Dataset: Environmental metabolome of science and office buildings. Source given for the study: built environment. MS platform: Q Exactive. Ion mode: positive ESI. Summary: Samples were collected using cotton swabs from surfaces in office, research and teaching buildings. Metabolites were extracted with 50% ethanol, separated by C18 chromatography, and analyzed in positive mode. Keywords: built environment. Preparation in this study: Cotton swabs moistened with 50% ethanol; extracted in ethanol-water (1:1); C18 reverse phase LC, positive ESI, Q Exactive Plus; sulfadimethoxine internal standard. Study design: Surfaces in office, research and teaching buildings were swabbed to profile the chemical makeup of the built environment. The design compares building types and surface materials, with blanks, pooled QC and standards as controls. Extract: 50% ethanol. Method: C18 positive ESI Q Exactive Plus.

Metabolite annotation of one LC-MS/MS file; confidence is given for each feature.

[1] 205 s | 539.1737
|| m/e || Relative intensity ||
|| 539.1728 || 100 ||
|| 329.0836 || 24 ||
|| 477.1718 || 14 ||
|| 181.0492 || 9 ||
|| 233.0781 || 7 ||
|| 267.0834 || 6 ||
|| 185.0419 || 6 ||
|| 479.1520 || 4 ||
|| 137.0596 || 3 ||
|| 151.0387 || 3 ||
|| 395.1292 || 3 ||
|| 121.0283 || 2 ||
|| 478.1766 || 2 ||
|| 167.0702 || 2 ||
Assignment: Ion C23H32NaO13+, likely [M+Na]+ of C23H32O13; structure open.
Peak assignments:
  121.0283 C7H5O2+
  137.0596 C8H9O2+
  151.0387 C8H7O3+
  167.0702 C9H11O3+
  181.0492 C9H9O4+
  185.0419 C6H10NaO5+
  233.0781 C11H14NaO4+
  267.0834 C11H16NaO6+
  329.0836 C12H18NaO9+
  477.1718 C22H30NaO10+ (CH2O3 lost)
  479.1520 C21H28NaO11+ (C2H4O2 lost)
  539.1728 C23H32NaO13+ precursor
Chance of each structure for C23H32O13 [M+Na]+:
  COc1cc(C=CCO)cc(OC)c1OC1OC(COC(=O)CC(C)(O)CC(=O)O)C(O)C(O)C1O (44%)
  COC(=O)CCc1ccc(OC)cc1OC1OC(COC(=O)CC(C)(O)CC(=O)O)C(O)C(O)C1O (5%)
  none of these (51%)

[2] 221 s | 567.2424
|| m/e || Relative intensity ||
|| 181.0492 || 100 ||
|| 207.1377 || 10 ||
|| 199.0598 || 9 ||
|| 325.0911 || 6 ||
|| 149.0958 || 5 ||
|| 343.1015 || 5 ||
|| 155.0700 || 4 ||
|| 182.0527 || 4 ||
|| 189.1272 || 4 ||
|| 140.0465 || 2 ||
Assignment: Tentative composition C28H39O12+.
Peak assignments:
  149.0958 C10H13O+
  155.0700 C8H11O3+
  181.0492 C9H9O4+
  189.1272 C13H17O+
  199.0598 C9H11O5+
  207.1377 C13H19O2+
  325.0911 C15H17O8+
  343.1015 C15H19O9+

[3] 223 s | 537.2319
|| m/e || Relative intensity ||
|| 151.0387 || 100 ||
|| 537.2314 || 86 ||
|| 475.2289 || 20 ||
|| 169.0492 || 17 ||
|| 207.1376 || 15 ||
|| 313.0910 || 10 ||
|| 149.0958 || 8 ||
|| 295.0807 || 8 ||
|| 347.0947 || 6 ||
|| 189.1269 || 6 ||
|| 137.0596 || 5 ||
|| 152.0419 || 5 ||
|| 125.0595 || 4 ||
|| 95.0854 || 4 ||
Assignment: Ion C25H38NaO11+, likely [M+Na]+ of C25H38O11; structure open.
Peak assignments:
  137.0596 C8H9O2+
  149.0958 C10H13O+
  151.0387 C8H7O3+
  169.0492 C8H9O4+
  189.1269 C13H17O+
  207.1376 C13H19O2+
  295.0807 C14H15O7+
  313.0910 C14H17O8+
  347.0947 C12H20NaO10+
  475.2289 C24H36NaO8+ (CH2O3 lost)
  537.2314 C25H38NaO11+ precursor
Chance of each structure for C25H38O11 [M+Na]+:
  CC1=CC(=O)CC(C)(C)C1C=CC(C)OC1OC(COC(=O)CC(C)(O)CC(=O)O)C(O)C(O)C1O (in silico) (7%)
  CC1=CC(=O)CC(C)(C)C1C=CC(C)OC1OC(CO)C(O)C(OC(=O)CC(C)(O)CC(=O)O)C1O (in silico) (5%)
  none of these (88%)

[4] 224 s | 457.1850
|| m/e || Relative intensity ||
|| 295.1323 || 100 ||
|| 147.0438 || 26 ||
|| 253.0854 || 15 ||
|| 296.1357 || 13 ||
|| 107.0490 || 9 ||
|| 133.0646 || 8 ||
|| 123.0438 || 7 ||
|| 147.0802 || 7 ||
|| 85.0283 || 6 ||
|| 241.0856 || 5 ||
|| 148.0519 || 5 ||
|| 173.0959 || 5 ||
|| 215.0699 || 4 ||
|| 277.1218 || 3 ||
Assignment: Ion formula C25H29O8+; adduct and structure open.
Peak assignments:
  85.0283 C4H5O2+
  107.0490 C7H7O+
  123.0438 C7H7O2+
  133.0646 C9H9O+
  147.0438 C9H7O2+
  147.0802 C10H11O+
  173.0959 C12H13O+
  241.0856 C15H13O3+
  253.0854 C16H13O3+
  295.1323 C19H19O3+

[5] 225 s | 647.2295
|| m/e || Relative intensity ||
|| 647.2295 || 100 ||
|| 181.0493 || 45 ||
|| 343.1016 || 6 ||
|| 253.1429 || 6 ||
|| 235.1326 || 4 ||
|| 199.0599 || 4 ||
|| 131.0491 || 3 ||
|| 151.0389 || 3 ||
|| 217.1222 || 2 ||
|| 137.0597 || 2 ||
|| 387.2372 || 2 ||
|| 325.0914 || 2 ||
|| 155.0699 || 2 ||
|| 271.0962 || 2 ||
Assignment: Ion C30H40NaO14+, likely [M+Na]+ of C30H40O14; structure open.
Peak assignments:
  131.0491 C9H7O+
  137.0597 C8H9O2+
  151.0389 C8H7O3+
  155.0699 C8H11O3+
  181.0493 C9H9O4+
  199.0599 C9H11O5+
  217.1222 C14H17O2+
  235.1326 C14H19O3+
  253.1429 C14H21O4+
  271.0962 C16H15O4+
  325.0914 C15H17O8+
  343.1016 C15H19O9+
  387.2372 C20H35O7+
  647.2295 C30H40NaO14+ precursor
Chance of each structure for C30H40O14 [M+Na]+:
  COc1cc(C(=O)OCC2OC(OC3CC4(C)COC(C)(C3)C4(O)C=CC(C)=CC(=O)O)C(O)C(O)C2O)cc(OC)c1O (40%)
  none of these (60%)

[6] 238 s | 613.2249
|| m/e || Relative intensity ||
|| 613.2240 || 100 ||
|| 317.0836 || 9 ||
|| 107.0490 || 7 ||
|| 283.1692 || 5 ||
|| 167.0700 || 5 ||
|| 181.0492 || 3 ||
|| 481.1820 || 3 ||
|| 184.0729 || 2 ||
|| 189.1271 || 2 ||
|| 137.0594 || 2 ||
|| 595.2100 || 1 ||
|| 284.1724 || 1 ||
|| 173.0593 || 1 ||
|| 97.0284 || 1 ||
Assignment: Ion C30H38NaO12+, likely [M+Na]+ of C30H38O12; structure open.
Peak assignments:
  97.0284 C5H5O2+
  107.0490 C7H7O+
  137.0594 C8H9O2+
  167.0700 C9H11O3+
  173.0593 C11H9O2+
  181.0492 C9H9O4+
  184.0729 C9H12O4+•
  189.1271 C13H17O+
  283.1692 C19H23O2+
  317.0836 C11H18NaO9+
  481.1820 C25H30NaO8+
  613.2240 C30H38NaO12+ precursor

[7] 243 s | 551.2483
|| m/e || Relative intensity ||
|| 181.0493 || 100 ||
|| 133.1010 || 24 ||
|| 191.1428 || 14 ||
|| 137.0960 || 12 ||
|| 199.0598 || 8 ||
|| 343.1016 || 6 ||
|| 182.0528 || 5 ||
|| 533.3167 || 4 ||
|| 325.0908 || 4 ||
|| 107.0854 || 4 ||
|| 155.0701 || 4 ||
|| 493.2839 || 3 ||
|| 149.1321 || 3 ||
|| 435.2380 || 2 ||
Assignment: Ion C28H39O11+, likely [M+H]+ of C28H38O11; structure open. Likely class: Tannins.
Peak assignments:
  133.1010 C10H13+
  137.0960 C9H13O+
  181.0493 C9H9O4+
  191.1428 C13H19O+
  199.0598 C9H11O5+
  325.0908 C15H17O8+
  343.1016 C15H19O9+
Chance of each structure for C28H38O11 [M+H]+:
  COc1cc(C(=O)OCC2OC(OC(C)C=CC3C(C)=CC(=O)CC3(C)C)C(O)C(O)C2O)cc(OC)c1O (in silico) (22%)
  none of these (78%)

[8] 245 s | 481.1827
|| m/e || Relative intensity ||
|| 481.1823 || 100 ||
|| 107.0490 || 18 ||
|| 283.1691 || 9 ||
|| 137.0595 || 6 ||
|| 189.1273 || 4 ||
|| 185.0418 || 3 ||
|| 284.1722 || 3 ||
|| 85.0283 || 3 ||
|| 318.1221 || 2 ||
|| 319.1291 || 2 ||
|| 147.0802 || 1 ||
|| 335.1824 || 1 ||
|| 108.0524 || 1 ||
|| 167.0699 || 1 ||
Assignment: Ion C25H30NaO8+, likely [M+Na]+ of C25H30O8; structure open.
Peak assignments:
  85.0283 C4H5O2+
  107.0490 C7H7O+
  137.0595 C8H9O2+
  147.0802 C10H11O+
  167.0699 C9H11O3+
  185.0418 C6H10NaO5+
  189.1273 C13H17O+
  283.1691 C19H23O2+
  318.1221 C19H19NaO3+•
  319.1291 C19H20NaO3+
  481.1823 C25H30NaO8+ precursor
